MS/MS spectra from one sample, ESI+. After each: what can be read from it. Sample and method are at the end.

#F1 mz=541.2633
**over 30%** 275.2007 [C18H27O2+],276.2032,293.2099 [C18H29O3+]
**5 to 30%** 125.0955 [C8H13O+],137.0962 [C9H13O+],153.0908 [C9H13O2+],173.1326 [C13H17+],187.1463,191.1405,201.1253,219.1369 [C14H19O2+],229.1939 [C17H25+],257.1906 [C18H25O+],294.2116
Assignment: Ion formula C27H41O11+; adduct and structure open. Observed at 3.8 min.

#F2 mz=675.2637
**over 30%** 644.2425,675.2641 [C38H45BrFN2O3+ (precursor)]
**5 to 30%** 497.1797,499.1721,557.2001,643.2349 [C37H41BrFN2O2+ (loss of CH4O)],645.2458 [C37H43BrFN2O2+ (loss of CH2O)],646.2429,657.2526 [C38H43BrFN2O2+ (loss of H2O)],658.2548,659.2586
**up to 5%** 559.2109 [C33H37BrFN2+],617.2202 [C35H39BrFN2O2+ (loss of C3H6O)],647.2501
Assignment: Best formula C38H44BrFN2O3 as [M+H]+; not identified further. Observed at 4.8 min.

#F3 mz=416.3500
**over 30%** 416.3515 [C27H46NO2+ (precursor)]
**5 to 30%** 119.0856 [C9H11+],133.0658 [C9H9O+],161.1337 [C12H17+],162.1381,163.1092,255.2087 [C19H27+],261.2184,273.2199 [C19H29O+],398.3369,399.3265 [C27H43O2+ (loss of NH3)]
**up to 5%** 159.1191
Assignment: Ion formula C27H46NO2+; adduct and structure open. Class: Steroids and steroid derivatives. Observed at 5.5 min.

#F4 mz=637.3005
**over 30%** 545.2536 [C34H33N4O3+ (loss of C3H8O3)],546.2565,573.2499 [C35H33N4O4+ (loss of C2H8O2)],605.2748 [C36H37N4O5+ (loss of CH4O)],606.2776,637.3010 [C37H41N4O6+ (precursor)]
**5 to 30%** 503.2410,535.2677 [C33H35N4O3+],536.2699,547.2617,563.2655 [C34H35N4O4+ (loss of C3H6O2)],564.2680,574.2507,577.2814 [C35H37N4O4+ (loss of C2H4O2)]
Assignment: Ion C37H41N4O6+, likely [M+H]+ of C37H40N4O6; structure open. Observed at 8.3 min.
Candidates for C37H40N4O6 [M+H]+, with the chance of each: C=Cc1c(C)c2cc3[nH]c(cc4nc(c(CC(=O)OC)c5nc(cc1[nH]2)C(C)=C5C(=O)OC)C(CCC(=O)OC)C4C)c(C)c3C=C 0.33; C=Cc1cc2cc3[nH]c(cc4nc(cc5nc(cc1[nH]2)C(C)=C5CCC(=O)OC)C(CCC(=O)OC)=C4C)c(C)c3CCC(=O)OC 0.03; other 0.64

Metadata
Sample origin: Solanum lycopersicum
Mass spectrometer: maXis
Material: petiole
Method: maXis QTOF, C18, positive mode
Title: 3D Nightshade MaXis
